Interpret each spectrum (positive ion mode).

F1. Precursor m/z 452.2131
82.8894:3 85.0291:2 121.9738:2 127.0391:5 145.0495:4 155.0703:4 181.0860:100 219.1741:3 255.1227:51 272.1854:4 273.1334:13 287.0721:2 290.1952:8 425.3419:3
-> C19H34NO11+; most likely C19H30O11 as [M+NH4]+. No structure assigned. Estimated probability 0.99. RT 216 s.
Fragment ions: 273.1334 = C13H21O6+; 255.1227 = C13H19O5+; 181.0860 = C10H13O3+; 127.0391 = C6H7O3+

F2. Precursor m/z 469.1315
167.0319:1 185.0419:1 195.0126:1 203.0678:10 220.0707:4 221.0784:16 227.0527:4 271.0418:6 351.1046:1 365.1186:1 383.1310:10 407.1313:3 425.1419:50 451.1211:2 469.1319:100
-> C19H26NaO12+; most likely C19H26O12 as [M+Na]+. No structure assigned. Estimated probability 0.97. RT 221 s.
Fragment ions: 469.1319 = precursor; 451.1211 = C19H24NaO11+ (H2O lost); 425.1419 = C18H26NaO10+ (CO2 lost); 407.1313 = C18H24NaO9+ (CH2O3 lost); 383.1310 = C16H24NaO9+ (C3H2O3 lost); 271.0418 = C9H12NaO8+; 227.0527 = C8H12NaO6+; 221.0784 = C10H14NaO4+; 203.0678 = C10H12NaO3+

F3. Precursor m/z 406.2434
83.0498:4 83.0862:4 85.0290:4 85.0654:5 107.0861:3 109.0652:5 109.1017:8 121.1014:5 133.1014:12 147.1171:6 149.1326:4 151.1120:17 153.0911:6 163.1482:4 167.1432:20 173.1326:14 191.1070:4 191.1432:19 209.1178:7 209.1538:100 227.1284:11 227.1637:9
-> C19H36NO8+; most likely C19H32O8 as [M+NH4]+. No structure assigned. Estimated probability 0.96. RT 231 s.
Fragment ions: 227.1637 = C13H23O3+; 227.1284 = C12H19O4+; 209.1538 = C13H21O2+; 209.1178 = C12H17O3+; 191.1432 = C13H19O+; 191.1070 = C12H15O2+; 173.1326 = C13H17+; 167.1432 = C11H19O+; 153.0911 = C9H13O2+; 151.1120 = C10H15O+; 147.1171 = C11H15+; 133.1014 = C10H13+; 121.1014 = C9H13+; 109.1017 = C8H13+; 109.0652 = C7H9O+; 85.0654 = C5H9O+; 85.0290 = C4H5O2+; 83.0498 = C5H7O+

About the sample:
Source given for the study: Viridiplantae
MS platform: Orbitrap Fusion
Study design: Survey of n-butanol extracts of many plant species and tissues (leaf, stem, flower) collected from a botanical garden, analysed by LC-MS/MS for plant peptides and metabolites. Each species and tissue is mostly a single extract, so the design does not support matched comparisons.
Setting: botanical garden, adult live plants
Data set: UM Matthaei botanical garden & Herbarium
Keywords: Plant peptides
